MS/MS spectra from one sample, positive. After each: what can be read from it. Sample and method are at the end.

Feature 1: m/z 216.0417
{"mass": [153.0098, 157.0049, 170.0365, 181.0047, 198.0191, 199.0155, 216.0430], "i": [4, 14, 100, 10, 8, 33, 6], "assignment": ["C8H6ClO+ loss of CH5NO2", "C7H6ClO2+ loss of C2H5NO", "C8H9ClNO+ loss of CH2O2", "C9H6ClO2+ loss of H2O + NH3", "", "C9H8ClO3+ loss of NH3", "C9H11ClNO3+ (precursor)"]}
Call: [M+H]+, C9H10ClNO3, NC(Cc1ccc(O)c(Cl)c1)C(=O)O, 3-Chlorotyrosine [level 2]. Elutes at 7.5 min.

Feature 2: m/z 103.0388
{"mass": [56.9650, 57.0337, 57.9351, 60.0446, 61.0286, 71.9519, 72.9371, 75.0438, 84.9596, 85.0283, 85.0645, 88.0709, 90.9475, 103.0389], "i": [13, 40, 3, 2, 9, 2, 6, 3, 50, 86, 2, 2, 6, 100], "assignment": ["", "C3H5O+ loss of CH2O2", "", "", "C2H5O2+ loss of C2H2O", "", "", "", "", "C4H5O2+ loss of H2O", "", "", "", "C4H7O3+ (precursor)"]}
Call: Likely formula C4H6O3 ([M+H]+, ion C4H7O3+). Elutes at 6.9 min.
Ranked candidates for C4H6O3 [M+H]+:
- 9% Acetoacetic acid, CC(=O)CC(=O)O
- 6% O=C1CC(O)CO1
- 5% 3,4-dihydroxybut-3-en-2-one, CC(=O)C(O)=CO
- 80% none of these

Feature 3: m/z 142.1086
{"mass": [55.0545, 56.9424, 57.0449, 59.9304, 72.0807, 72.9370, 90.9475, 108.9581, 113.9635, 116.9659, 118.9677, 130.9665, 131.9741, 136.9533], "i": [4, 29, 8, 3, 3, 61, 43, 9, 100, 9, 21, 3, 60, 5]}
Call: Unknown. Elutes at 7.3 min.

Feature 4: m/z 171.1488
{"mass": [55.0545, 70.0650, 72.0443, 83.0853, 89.0707, 141.9696, 143.0084, 159.0369, 171.1489], "i": [2, 1, 23, 7, 50, 2, 1, 1, 100], "assignment": ["C4H7+", "", "C3H6NO+ loss of C6H13N", "C6H11+ loss of C3H8N2O", "C3H9N2O+ loss of C6H10", "", "", "", "C9H19N2O+ (precursor)"]}
Call: Likely formula C9H18N2O ([M+H]+, ion C9H19N2O+). Elutes at 6.7 min.
Ranked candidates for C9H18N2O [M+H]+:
- 28% 3-Cyclohexyl-1,1-dimethylurea, CN(C)C(=O)NC1CCCCC1
- 72% none of these

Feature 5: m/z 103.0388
{"mass": [53.0699, 56.9650, 57.0337, 60.0445, 61.0286, 61.9969, 70.9956, 72.9372, 75.0443, 84.9595, 85.0283, 90.9477, 103.0389], "i": [3, 7, 46, 8, 11, 4, 4, 17, 5, 20, 100, 9, 97], "assignment": ["", "", "C3H5O+ loss of CH2O2", "", "C2H5O2+ loss of C2H2O", "", "", "", "C3H7O2+ loss of CO", "", "C4H5O2+ loss of H2O", "", "C4H7O3+ (precursor)"]}
Call: Likely formula C4H6O3 ([M+H]+, ion C4H7O3+). Elutes at 7.3 min.
Ranked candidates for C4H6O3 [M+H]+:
- 9% Acetoacetic acid, CC(=O)CC(=O)O
- 6% O=C1CC(O)CO1
- 5% 3,4-dihydroxybut-3-en-2-one, CC(=O)C(O)=CO
- 80% none of these

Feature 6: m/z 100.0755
{"mass": [55.0545, 56.0497, 57.0701, 58.9980, 72.0443, 72.0808, 77.0082, 82.0137, 83.0490, 88.0040, 89.0017, 97.0095, 98.0071, 100.0755], "i": [11, 5, 18, 5, 4, 7, 5, 4, 4, 6, 6, 8, 9, 100], "assignment": ["C4H7+ loss of CH3NO", "C3H6N+ loss of C2H4O", "C4H9+ loss of HNCO", "", "C3H6NO+ loss of C2H4", "C4H10N+ loss of CO", "", "", "C5H7O+ loss of NH3", "", "", "", "", "C5H10NO+ (precursor)"]}
Call: The ion is C5H10NO+. Elutes at 7.2 min.
Ranked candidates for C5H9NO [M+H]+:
- 18% butan-2-one cyanohydrin, CCC(C)(O)C#N
- 82% none of these

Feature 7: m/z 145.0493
{"mass": [53.0388, 57.0337, 71.0491, 81.0335, 83.0127, 84.0806, 85.0284, 99.0439, 116.9658, 121.9659, 122.0192, 126.9548, 127.0387, 145.0494], "i": [5, 4, 26, 9, 7, 9, 10, 100, 9, 13, 9, 6, 31, 28], "assignment": ["C4H5+ loss of C2H4O4", "C3H5O+ loss of C3H4O3", "C4H7O+ loss of C2H2O3", "C5H5O+ loss of CH2O2 + H2O", "C4H3O2+ loss of C2H6O2", "", "C4H5O2+ loss of C2H4O2", "C5H7O2+ loss of CH2O2", "", "", "", "", "C6H7O3+ loss of H2O", "C6H9O4+ (precursor)"]}
Call: The ion is C6H9O4+. Elutes at 7.1 min.

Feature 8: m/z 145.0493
{"mass": [53.0389, 55.0182, 57.0337, 71.0491, 81.0334, 83.0126, 84.9597, 85.0282, 99.0439, 101.0231, 116.9660, 121.9660, 127.0388, 145.0495], "i": [4, 3, 4, 28, 9, 8, 4, 10, 100, 5, 13, 7, 31, 28], "assignment": ["C4H5+ loss of C2H4O4", "", "C3H5O+ loss of C3H4O3", "C4H7O+ loss of C2H2O3", "C5H5O+ loss of CH2O2 + H2O", "C4H3O2+ loss of C2H6O2", "", "C4H5O2+ loss of C2H4O2", "C5H7O2+ loss of CH2O2", "C4H5O3+ loss of C2H4O", "", "", "C6H7O3+ loss of H2O", "C6H9O4+ (precursor)"]}
Call: The ion is C6H9O4+. Elutes at 6.7 min.

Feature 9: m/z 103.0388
{"mass": [53.0389, 56.9651, 57.0337, 60.0446, 61.0285, 61.0398, 72.9370, 75.0440, 84.9595, 85.0283, 88.0715, 90.9477, 95.0493, 103.0389], "i": [9, 11, 38, 7, 9, 5, 20, 9, 36, 85, 6, 8, 8, 100], "assignment": ["", "", "C3H5O+ loss of CH2O2", "", "C2H5O2+ loss of C2H2O", "", "", "C3H7O2+ loss of CO", "", "C4H5O2+ loss of H2O", "", "", "", "C4H7O3+ (precursor)"]}
Call: Likely formula C4H6O3 ([M+H]+, ion C4H7O3+). Elutes at 7.7 min.
Ranked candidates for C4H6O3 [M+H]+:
- 9% Acetoacetic acid, CC(=O)CC(=O)O
- 6% O=C1CC(O)CO1
- 5% 3,4-dihydroxybut-3-en-2-one, CC(=O)C(O)=CO
- 80% none of these

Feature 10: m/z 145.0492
{"mass": [53.0388, 57.0337, 71.0491, 81.0334, 84.9595, 85.0282, 97.0076, 99.0439, 116.9657, 121.9659, 122.0190, 126.9553, 127.0387, 145.0494], "i": [5, 5, 28, 8, 3, 10, 3, 100, 6, 26, 55, 4, 30, 27], "assignment": ["C4H5+ loss of C2H4O4", "C3H5O+ loss of C3H4O3", "C4H7O+ loss of C2H2O3", "C5H5O+ loss of CH2O2 + H2O", "", "C4H5O2+ loss of C2H4O2", "", "C5H7O2+ loss of CH2O2", "", "", "", "", "C6H7O3+ loss of H2O", "C6H9O4+ (precursor)"]}
Call: The ion is C6H9O4+. Elutes at 7.5 min.

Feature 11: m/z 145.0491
{"mass": [53.0389, 57.0337, 62.9291, 71.0491, 81.0335, 85.0283, 97.0078, 99.0439, 121.9660, 122.0191, 127.0388, 127.0949, 128.0259, 145.0498], "i": [4, 4, 4, 27, 8, 8, 4, 100, 36, 70, 29, 4, 4, 28], "assignment": ["C4H5+ loss of C2H4O4", "", "", "C4H7O+ loss of C2H2O3", "C5H5O+ loss of CH2O2 + H2O", "C4H5O2+ loss of C2H4O2", "", "C5H7O2+ loss of CH2O2", "", "", "C6H7O3+ loss of H2O", "", "", "C6H9O4+ (precursor)"]}
Call: The ion is C6H9O4+. Elutes at 7.8 min.

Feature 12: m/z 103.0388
{"mass": [56.9651, 57.0337, 57.0701, 57.9351, 61.0286, 71.9518, 72.9371, 75.0440, 84.9596, 85.0283, 90.9476, 103.0389], "i": [16, 38, 2, 2, 8, 5, 19, 3, 63, 94, 16, 100], "assignment": ["", "C3H5O+ loss of CH2O2", "", "", "C2H5O2+ loss of C2H2O", "", "", "", "", "C4H5O2+ loss of H2O", "", "C4H7O3+ (precursor)"]}
Call: Likely formula C4H6O3 ([M+H]+, ion C4H7O3+). Elutes at 6.6 min.
Ranked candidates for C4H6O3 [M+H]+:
- 9% Acetoacetic acid, CC(=O)CC(=O)O
- 6% O=C1CC(O)CO1
- 5% 3,4-dihydroxybut-3-en-2-one, CC(=O)C(O)=CO
- 80% none of these

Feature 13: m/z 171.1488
{"mass": [55.0544, 72.0443, 74.9104, 83.0853, 89.0708, 90.9039, 152.1115, 171.1489], "i": [3, 24, 1, 7, 60, 1, 2, 100], "assignment": ["C4H7+", "C3H6NO+ loss of C6H13N", "", "C6H11+ loss of C3H8N2O", "C3H9N2O+ loss of C6H10", "", "", "C9H19N2O+ (precursor)"]}
Call: Likely formula C9H18N2O ([M+H]+, ion C9H19N2O+). Elutes at 6.5 min.
Ranked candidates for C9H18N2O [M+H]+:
- 28% 3-Cyclohexyl-1,1-dimethylurea, CN(C)C(=O)NC1CCCCC1
- 72% none of these

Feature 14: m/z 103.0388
{"mass": [56.9650, 57.0337, 57.0701, 57.9349, 61.0285, 71.9518, 72.9371, 75.0439, 84.9596, 85.0283, 85.0647, 90.9474, 103.0388], "i": [12, 40, 4, 2, 8, 3, 10, 3, 47, 89, 2, 6, 100], "assignment": ["", "C3H5O+ loss of CH2O2", "", "", "C2H5O2+ loss of C2H2O", "", "", "", "", "C4H5O2+ loss of H2O", "", "", "C4H7O3+ (precursor)"]}
Call: Likely formula C4H6O3 ([M+H]+, ion C4H7O3+). Elutes at 7.0 min.
Ranked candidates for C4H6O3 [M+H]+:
- 9% Acetoacetic acid, CC(=O)CC(=O)O
- 6% O=C1CC(O)CO1
- 5% 3,4-dihydroxybut-3-en-2-one, CC(=O)C(O)=CO
- 80% none of these

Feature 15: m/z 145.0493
{"mass": [53.0389, 57.0337, 71.0491, 72.9370, 81.0333, 83.0127, 84.9596, 85.0283, 99.0439, 116.9660, 121.9658, 127.0388, 134.9736, 145.0493], "i": [5, 5, 31, 4, 9, 9, 8, 9, 100, 17, 8, 32, 4, 33], "assignment": ["C4H5+ loss of C2H4O4", "C3H5O+ loss of C3H4O3", "C4H7O+ loss of C2H2O3", "", "C5H5O+ loss of CH2O2 + H2O", "C4H3O2+ loss of C2H6O2", "", "C4H5O2+ loss of C2H4O2", "C5H7O2+ loss of CH2O2", "", "", "C6H7O3+ loss of H2O", "", "C6H9O4+ (precursor)"]}
Call: The ion is C6H9O4+. Elutes at 6.9 min.

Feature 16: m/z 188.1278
{"mass": [86.0599, 142.1226, 188.1280], "i": [7, 100, 10], "assignment": ["C4H8NO+", "C8H16NO+ loss of CH2O2", "C9H18NO3+ (precursor)"]}
Call: Likely formula C9H17NO3 ([M+H]+, ion C9H18NO3+). Elutes at 7.3 min.

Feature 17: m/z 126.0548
{"mass": [70.0651, 80.0494, 84.0444, 84.9596, 98.0599, 102.9480, 102.9556, 102.9702, 107.9503, 108.0443, 120.9805, 126.0548], "i": [84, 15, 7, 26, 100, 5, 2, 6, 2, 3, 2, 19], "assignment": ["C4H8N+ loss of C2O2", "C5H6N+ loss of CH2O2", "C4H6NO+ loss of C2H2O", "", "C5H8NO+ loss of CO", "", "", "", "", "", "", "C6H8NO2+ (precursor)"]}
Call: The ion is C6H8NO2+. Elutes at 7.3 min.

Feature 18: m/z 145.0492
{"mass": [53.0388, 57.0337, 71.0491, 72.9371, 81.0334, 83.0125, 84.9595, 85.0281, 99.0439, 101.0233, 116.9660, 121.9659, 127.0388, 145.0494], "i": [5, 5, 29, 5, 9, 8, 5, 8, 100, 5, 17, 9, 29, 30], "assignment": ["C4H5+ loss of C2H4O4", "C3H5O+ loss of C3H4O3", "C4H7O+ loss of C2H2O3", "", "C5H5O+ loss of CH2O2 + H2O", "C4H3O2+ loss of C2H6O2", "", "C4H5O2+ loss of C2H4O2", "C5H7O2+ loss of CH2O2", "C4H5O3+ loss of C2H4O", "", "", "C6H7O3+ loss of H2O", "C6H9O4+ (precursor)"]}
Call: The ion is C6H9O4+. Elutes at 7.0 min.

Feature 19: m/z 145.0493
{"mass": [53.0388, 55.0182, 57.0338, 71.0491, 81.0333, 83.0126, 84.9595, 85.0283, 99.0439, 116.9660, 121.9661, 126.9551, 127.0387, 145.0494], "i": [5, 3, 5, 27, 8, 8, 3, 9, 100, 14, 9, 3, 30, 32], "assignment": ["C4H5+ loss of C2H4O4", "", "C3H5O+ loss of C3H4O3", "C4H7O+ loss of C2H2O3", "C5H5O+ loss of CH2O2 + H2O", "C4H3O2+ loss of C2H6O2", "", "C4H5O2+ loss of C2H4O2", "C5H7O2+ loss of CH2O2", "", "", "", "C6H7O3+ loss of H2O", "C6H9O4+ (precursor)"]}
Call: The ion is C6H9O4+. Elutes at 6.6 min.

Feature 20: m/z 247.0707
{"mass": [130.0650, 132.0442, 156.0445, 157.0760, 158.0599, 173.0709, 174.0546, 175.0863, 185.0708, 201.0658, 201.0948, 202.0495, 219.0760, 229.0602], "i": [15, 9, 3, 11, 100, 36, 28, 17, 4, 21, 3, 86, 9, 4], "assignment": ["C9H8N+", "C8H6NO+", "", "C10H9N2+ loss of C2H2O4", "C10H8NO+ loss of C2H3NO3", "C10H9N2O+ loss of C2H2O3", "C10H8NO2+ loss of C2H3NO2", "C10H11N2O+ loss of C2O3", "C11H9N2O+ loss of CH2O3", "C11H9N2O2+ loss of CH2O2", "", "C11H8NO3+ loss of CH3NO", "C11H11N2O3+ loss of CO", "C12H9N2O3+ loss of H2O"]}
Call: The ion is C12H11N2O4+. Elutes at 7.6 min.

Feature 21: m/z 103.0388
{"mass": [56.9650, 57.0337, 60.0447, 61.0286, 61.9518, 72.9372, 84.9597, 85.0283, 90.9477, 103.0388], "i": [9, 36, 4, 12, 3, 15, 25, 87, 9, 100], "assignment": ["", "C3H5O+ loss of CH2O2", "", "C2H5O2+ loss of C2H2O", "", "", "", "C4H5O2+ loss of H2O", "", "C4H7O3+ (precursor)"]}
Call: Likely formula C4H6O3 ([M+H]+, ion C4H7O3+). Elutes at 7.4 min.
Ranked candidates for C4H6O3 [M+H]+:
- 4% Acetoacetic acid, CC(=O)CC(=O)O
- 4% O=C1CC(O)CO1
- 4% 3,4-dihydroxybut-3-en-2-one, CC(=O)C(O)=CO
- 88% none of these

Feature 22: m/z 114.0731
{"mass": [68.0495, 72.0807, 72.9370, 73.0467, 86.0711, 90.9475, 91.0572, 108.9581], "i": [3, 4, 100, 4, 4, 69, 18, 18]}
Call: Not annotated. Elutes at 7.0 min.

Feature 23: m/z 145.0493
{"mass": [53.0389, 57.0338, 71.0491, 81.0334, 83.0126, 84.9595, 85.0283, 90.9477, 99.0439, 101.0232, 116.9660, 121.9659, 127.0387, 145.0494], "i": [5, 5, 29, 10, 7, 7, 9, 4, 100, 4, 17, 8, 33, 32], "assignment": ["C4H5+ loss of C2H4O4", "C3H5O+ loss of C3H4O3", "C4H7O+ loss of C2H2O3", "C5H5O+ loss of CH2O2 + H2O", "C4H3O2+ loss of C2H6O2", "", "C4H5O2+ loss of C2H4O2", "", "C5H7O2+ loss of CH2O2", "", "", "", "C6H7O3+ loss of H2O", "C6H9O4+ (precursor)"]}
Call: The ion is C6H9O4+. Elutes at 6.8 min.

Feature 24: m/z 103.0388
{"mass": [56.9650, 57.0338, 57.0701, 57.9350, 60.0445, 61.0286, 71.9517, 72.9370, 75.0440, 84.9596, 85.0283, 88.0711, 90.9476, 103.0388], "i": [14, 41, 4, 2, 2, 7, 2, 13, 2, 53, 94, 2, 8, 100], "assignment": ["", "C3H5O+ loss of CH2O2", "", "", "", "C2H5O2+ loss of C2H2O", "", "", "", "", "C4H5O2+ loss of H2O", "", "", "C4H7O3+ (precursor)"]}
Call: Likely formula C4H6O3 ([M+H]+, ion C4H7O3+). Elutes at 6.5 min.
Ranked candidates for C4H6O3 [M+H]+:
- 9% Acetoacetic acid, CC(=O)CC(=O)O
- 6% O=C1CC(O)CO1
- 5% 3,4-dihydroxybut-3-en-2-one, CC(=O)C(O)=CO
- 80% none of these

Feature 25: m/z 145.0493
{"mass": [53.0389, 57.0337, 71.0491, 81.0333, 85.0284, 97.0076, 99.0439, 101.0232, 116.9660, 121.9660, 122.0190, 126.9556, 127.0387, 145.0496], "i": [5, 5, 27, 8, 9, 4, 100, 3, 3, 30, 58, 4, 26, 26], "assignment": ["C4H5+ loss of C2H4O4", "C3H5O+ loss of C3H4O3", "C4H7O+ loss of C2H2O3", "C5H5O+ loss of CH2O2 + H2O", "C4H5O2+ loss of C2H4O2", "", "C5H7O2+ loss of CH2O2", "", "", "", "", "", "C6H7O3+ loss of H2O", "C6H9O4+ (precursor)"]}
Call: The ion is C6H9O4+. Elutes at 7.7 min.

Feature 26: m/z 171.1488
{"mass": [55.0545, 72.0443, 83.0853, 89.0708, 126.0911, 129.9519, 146.9614, 147.1701, 147.9616, 148.0183, 153.1377, 171.1489], "i": [2, 26, 6, 53, 5, 2, 3, 1, 1, 3, 2, 100], "assignment": ["", "C3H6NO+ loss of C6H13N", "C6H11+ loss of C3H8N2O", "C3H9N2O+ loss of C6H10", "C7H12NO+ loss of C2H7N", "", "", "", "", "", "", "C9H19N2O+ (precursor)"]}
Call: Likely formula C9H18N2O ([M+H]+, ion C9H19N2O+). Elutes at 7.7 min.
Ranked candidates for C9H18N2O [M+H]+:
- 27% 3-Cyclohexyl-1,1-dimethylurea, CN(C)C(=O)NC1CCCCC1
- 73% none of these

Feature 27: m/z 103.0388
{"mass": [56.9650, 57.0338, 60.0446, 61.0286, 71.9520, 72.9370, 75.0439, 84.9596, 85.0283, 90.9477, 103.0389], "i": [10, 34, 5, 7, 4, 15, 3, 34, 90, 11, 100], "assignment": ["", "C3H5O+ loss of CH2O2", "", "C2H5O2+ loss of C2H2O", "", "", "", "", "C4H5O2+ loss of H2O", "", "C4H7O3+ (precursor)"]}
Call: Likely formula C4H6O3 ([M+H]+, ion C4H7O3+). Elutes at 7.2 min.
Ranked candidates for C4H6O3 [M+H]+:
- 9% Acetoacetic acid, CC(=O)CC(=O)O
- 6% O=C1CC(O)CO1
- 5% 3,4-dihydroxybut-3-en-2-one, CC(=O)C(O)=CO
- 80% none of these

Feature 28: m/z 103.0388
{"mass": [56.9650, 57.0337, 57.0701, 57.9350, 61.0286, 71.9519, 72.9370, 75.0441, 84.9596, 85.0283, 90.9475, 103.0388], "i": [14, 46, 2, 3, 8, 3, 17, 3, 46, 90, 11, 100], "assignment": ["", "C3H5O+ loss of CH2O2", "", "", "C2H5O2+ loss of C2H2O", "", "", "", "", "C4H5O2+ loss of H2O", "", "C4H7O3+ (precursor)"]}
Call: Likely formula C4H6O3 ([M+H]+, ion C4H7O3+). Elutes at 7.1 min.
Ranked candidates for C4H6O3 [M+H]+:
- 9% Acetoacetic acid, CC(=O)CC(=O)O
- 6% O=C1CC(O)CO1
- 5% 3,4-dihydroxybut-3-en-2-one, CC(=O)C(O)=CO
- 80% none of these

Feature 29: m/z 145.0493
{"mass": [53.0389, 57.0337, 62.9292, 71.0491, 81.0334, 84.0807, 85.0283, 99.0439, 116.9660, 121.9660, 122.0191, 126.9553, 127.0388, 145.0495], "i": [4, 4, 5, 26, 8, 6, 9, 100, 6, 24, 34, 4, 34, 23], "assignment": ["C4H5+ loss of C2H4O4", "C3H5O+ loss of C3H4O3", "", "C4H7O+ loss of C2H2O3", "C5H5O+ loss of CH2O2 + H2O", "", "C4H5O2+ loss of C2H4O2", "C5H7O2+ loss of CH2O2", "", "", "", "", "C6H7O3+ loss of H2O", "C6H9O4+ (precursor)"]}
Call: The ion is C6H9O4+. Elutes at 7.2 min.

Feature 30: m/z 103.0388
{"mass": [56.9650, 57.0337, 57.0700, 57.9349, 61.0285, 71.9518, 72.9371, 75.0439, 84.9595, 85.0283, 90.9476, 103.0388], "i": [16, 41, 3, 4, 9, 5, 14, 2, 55, 86, 10, 100], "assignment": ["", "C3H5O+ loss of CH2O2", "", "", "C2H5O2+ loss of C2H2O", "", "", "", "", "C4H5O2+ loss of H2O", "", "C4H7O3+ (precursor)"]}
Call: Likely formula C4H6O3 ([M+H]+, ion C4H7O3+). Elutes at 6.7 min.
Ranked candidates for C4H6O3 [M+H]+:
- 9% Acetoacetic acid, CC(=O)CC(=O)O
- 6% O=C1CC(O)CO1
- 5% 3,4-dihydroxybut-3-en-2-one, CC(=O)C(O)=CO
- 80% none of these

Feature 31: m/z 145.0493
{"mass": [53.0388, 62.9292, 71.0491, 81.0333, 84.9595, 85.0284, 97.0077, 99.0439, 116.9660, 121.9660, 122.0191, 126.9555, 127.0388, 145.0495], "i": [4, 5, 24, 12, 4, 7, 4, 100, 4, 29, 56, 3, 32, 28], "assignment": ["C4H5+ loss of C2H4O4", "", "C4H7O+ loss of C2H2O3", "C5H5O+ loss of CH2O2 + H2O", "", "C4H5O2+ loss of C2H4O2", "", "C5H7O2+ loss of CH2O2", "", "", "", "", "C6H7O3+ loss of H2O", "C6H9O4+ (precursor)"]}
Call: The ion is C6H9O4+. Elutes at 7.6 min.

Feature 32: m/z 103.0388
{"mass": [56.9650, 57.0337, 60.0445, 61.0285, 68.9982, 72.9370, 84.9596, 85.0283, 88.0712, 90.9476, 103.0389], "i": [8, 33, 7, 7, 4, 11, 33, 92, 8, 12, 100], "assignment": ["", "C3H5O+ loss of CH2O2", "", "C2H5O2+ loss of C2H2O", "", "", "", "C4H5O2+ loss of H2O", "", "", "C4H7O3+ (precursor)"]}
Call: Likely formula C4H6O3 ([M+H]+, ion C4H7O3+). Elutes at 7.8 min.
Ranked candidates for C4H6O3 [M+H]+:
- 9% Acetoacetic acid, CC(=O)CC(=O)O
- 6% O=C1CC(O)CO1
- 5% 3,4-dihydroxybut-3-en-2-one, CC(=O)C(O)=CO
- 80% none of these

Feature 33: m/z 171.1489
{"mass": [55.0545, 72.0443, 79.0543, 83.0853, 89.0708, 90.0546, 113.0884, 125.0708, 128.9503, 142.0866, 147.9637, 153.0547, 153.0656, 171.1489], "i": [2, 29, 1, 6, 55, 2, 4, 23, 2, 5, 2, 2, 7, 100], "assignment": ["", "C3H6NO+ loss of C6H13N", "", "C6H11+ loss of C3H8N2O", "C3H9N2O+ loss of C6H10", "", "", "", "", "", "", "", "", "C9H19N2O+ (precursor)"]}
Call: Likely formula C9H18N2O ([M+H]+, ion C9H19N2O+). Elutes at 7.1 min.
Ranked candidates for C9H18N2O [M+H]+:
- 35% 3-Cyclohexyl-1,1-dimethylurea, CN(C)C(=O)NC1CCCCC1
- 65% none of these

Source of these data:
Source: Homo sapiens
Method: LC-MS/MS positive, data-dependent MS2 setting IE2
Material: serum (reference material SRM 909c)
Data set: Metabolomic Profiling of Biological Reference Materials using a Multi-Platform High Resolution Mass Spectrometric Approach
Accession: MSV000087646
